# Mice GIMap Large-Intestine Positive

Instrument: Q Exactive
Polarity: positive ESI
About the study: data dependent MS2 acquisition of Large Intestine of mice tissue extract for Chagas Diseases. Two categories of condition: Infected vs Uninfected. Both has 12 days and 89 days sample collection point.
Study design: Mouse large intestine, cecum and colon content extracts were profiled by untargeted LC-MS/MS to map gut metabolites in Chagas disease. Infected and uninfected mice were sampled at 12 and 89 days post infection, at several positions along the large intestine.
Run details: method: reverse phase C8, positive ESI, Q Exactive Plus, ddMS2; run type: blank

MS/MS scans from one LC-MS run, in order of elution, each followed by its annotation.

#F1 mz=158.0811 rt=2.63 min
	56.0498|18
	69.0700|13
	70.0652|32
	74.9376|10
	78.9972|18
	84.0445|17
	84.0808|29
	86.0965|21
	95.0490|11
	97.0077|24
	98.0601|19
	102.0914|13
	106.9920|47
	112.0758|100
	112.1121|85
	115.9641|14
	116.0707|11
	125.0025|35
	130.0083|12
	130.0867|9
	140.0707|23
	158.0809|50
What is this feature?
The ion is C7H12NO3+. Confidence 0.94.
Fragment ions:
56.0498 C3H6N+ (C4H6O3 lost)
69.0700 C5H9+ (C2H3NO3 lost)
70.0652 C4H8N+ (C3H4O3 lost)
84.0445 C4H6NO+ (C3H6O2 lost)
84.0808 C5H10N+ (C2H2O3 lost)
86.0965 C5H12N+ (C2O3 lost)
95.0490 C6H7O+ (CH5NO2 lost)
98.0601 C5H8NO+ (C2H4O2 lost)
102.0914 C5H12NO+ (C2O2 lost)
112.0758 C6H10NO+ (CH2O2 lost)
116.0707 C5H10NO2+ (C2H2O lost)
130.0867 C6H12NO2+ (CO lost)
140.0707 C7H10NO2+ (H2O lost)
158.0809 C7H12NO3+ (precursor)

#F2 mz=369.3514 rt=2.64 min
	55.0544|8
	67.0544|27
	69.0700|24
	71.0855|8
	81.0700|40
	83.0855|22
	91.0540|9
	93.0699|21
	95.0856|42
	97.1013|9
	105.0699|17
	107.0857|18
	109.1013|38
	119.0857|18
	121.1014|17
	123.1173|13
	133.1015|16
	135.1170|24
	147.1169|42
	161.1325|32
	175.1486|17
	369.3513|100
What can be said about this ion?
The ion is C27H45+. Likely class: Steroids and steroid derivatives. Confidence 1.00.
Fragment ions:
55.0544 C4H7+
67.0544 C5H7+
69.0700 C5H9+
71.0855 C5H11+
81.0700 C6H9+
83.0855 C6H11+
91.0540 C7H7+
93.0699 C7H9+
95.0856 C7H11+
97.1013 C7H13+
105.0699 C8H9+
107.0857 C8H11+
109.1013 C8H13+
119.0857 C9H11+
121.1014 C9H13+
123.1173 C9H15+
133.1015 C10H13+
135.1170 C10H15+
147.1169 C11H15+
161.1325 C12H17+
175.1486 C13H19+ (C14H26 lost)
369.3513 C27H45+ (precursor)

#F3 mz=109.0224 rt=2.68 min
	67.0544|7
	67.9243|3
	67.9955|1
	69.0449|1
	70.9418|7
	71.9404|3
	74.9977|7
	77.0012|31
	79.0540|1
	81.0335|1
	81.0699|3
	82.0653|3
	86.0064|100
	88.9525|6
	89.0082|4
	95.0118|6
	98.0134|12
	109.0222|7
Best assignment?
Unassigned.

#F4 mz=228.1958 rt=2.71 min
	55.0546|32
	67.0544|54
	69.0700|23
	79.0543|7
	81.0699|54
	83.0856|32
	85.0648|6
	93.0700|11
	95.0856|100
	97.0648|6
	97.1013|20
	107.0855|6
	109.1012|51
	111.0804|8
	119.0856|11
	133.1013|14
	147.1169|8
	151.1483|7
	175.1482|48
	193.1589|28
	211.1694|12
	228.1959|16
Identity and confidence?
The ion is C13H26NO2+. Confidence 1.00.
Fragment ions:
55.0546 C4H7+ (C9H19NO2 lost)
67.0544 C5H7+ (C8H19NO2 lost)
69.0700 C5H9+ (C8H17NO2 lost)
79.0543 C6H7+ (C7H19NO2 lost)
81.0699 C6H9+ (C7H17NO2 lost)
83.0856 C6H11+ (C7H15NO2 lost)
85.0648 C5H9O+ (C8H17NO lost)
93.0700 C7H9+ (C6H17NO2 lost)
95.0856 C7H11+ (C6H15NO2 lost)
97.0648 C6H9O+ (C7H17NO lost)
97.1013 C7H13+ (C6H13NO2 lost)
107.0855 C8H11+ (C5H15NO2 lost)
109.1012 C8H13+ (C5H13NO2 lost)
111.0804 C7H11O+ (C6H15NO lost)
119.0856 C9H11+ (C4H15NO2 lost)
133.1013 C10H13+ (C3H13NO2 lost)
147.1169 C11H15+ (C2H11NO2 lost)
151.1483 C11H19+ (C2H7NO2 lost)
175.1482 C13H19+ (2 H2O + NH3 lost)
193.1589 C13H21O+ (H2O + NH3 lost)
211.1694 C13H23O2+ (NH3 lost)
228.1959 C13H26NO2+ (precursor)

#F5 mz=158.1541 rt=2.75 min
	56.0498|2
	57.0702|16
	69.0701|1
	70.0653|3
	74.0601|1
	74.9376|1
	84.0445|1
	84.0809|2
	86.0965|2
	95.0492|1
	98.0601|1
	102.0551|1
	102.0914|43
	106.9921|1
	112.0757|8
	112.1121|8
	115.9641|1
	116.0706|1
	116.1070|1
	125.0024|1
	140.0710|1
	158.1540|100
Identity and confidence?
Ion C9H20NO+, likely [M+H]+ of C9H19NO; structure open. Confidence 0.99.
Fragment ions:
56.0498 C3H6N+ (C6H14O lost)
57.0702 C4H9+ (C5H11NO lost)
70.0653 C4H8N+ (C5H12O lost)
84.0809 C5H10N+ (C4H10O lost)
86.0965 C5H12N+ (C4H8O lost)
102.0914 C5H12NO+ (C4H8 lost)
112.1121 C7H14N+ (C2H6O lost)
158.1540 C9H20NO+ (precursor)
Structure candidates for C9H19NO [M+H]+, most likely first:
N,N-dibutylformamide, CCCCN(C=O)CCCC, p=12%
N-(2-methylpropyl)pentanamide, CCCCC(=O)NCC(C)C, p=4%
something else, p=84%

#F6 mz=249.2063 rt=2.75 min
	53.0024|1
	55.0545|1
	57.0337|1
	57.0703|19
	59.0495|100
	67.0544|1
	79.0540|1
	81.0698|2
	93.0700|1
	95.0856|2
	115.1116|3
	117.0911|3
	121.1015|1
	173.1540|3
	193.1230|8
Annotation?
Ion C13H29O4+, likely [M+H]+ of C13H28O4; structure open. Likely class: Organooxygen compounds. Confidence 1.00.
Fragment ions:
57.0703 C4H9+ (C9H20O4 lost)
59.0495 C3H7O+ (C10H22O3 lost)
Structure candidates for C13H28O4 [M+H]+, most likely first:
2-[2-(2-butoxypropoxy)propoxy]propan-1-ol, CCCCOC(C)COC(C)COC(C)CO, p=6%
3-[3-(3-butoxypropoxy)propoxy]propan-1-ol, CCCCOCCCOCCCOCCCO, p=6%
something else, p=88%

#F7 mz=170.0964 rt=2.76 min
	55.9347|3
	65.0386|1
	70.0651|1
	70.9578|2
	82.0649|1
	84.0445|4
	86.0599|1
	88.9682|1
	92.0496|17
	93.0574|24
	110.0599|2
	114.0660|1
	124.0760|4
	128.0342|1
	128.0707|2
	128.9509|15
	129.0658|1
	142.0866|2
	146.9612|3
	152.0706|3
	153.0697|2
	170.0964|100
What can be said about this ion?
The ion is C12H12N+. Confidence 1.00.
Fragment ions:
65.0386 C5H5+ (C7H7N lost)
70.0651 C4H8N+ (C8H4 lost)
82.0649 C5H8N+ (C7H4 lost)
92.0496 C6H6N+ (C6H6 lost)
93.0574 C6H7N+•
153.0697 C12H9+ (NH3 lost)
170.0964 C12H12N+ (precursor)

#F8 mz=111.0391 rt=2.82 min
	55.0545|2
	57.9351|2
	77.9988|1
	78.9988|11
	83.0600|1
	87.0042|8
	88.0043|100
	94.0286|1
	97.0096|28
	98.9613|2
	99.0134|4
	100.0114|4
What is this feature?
Not annotated.
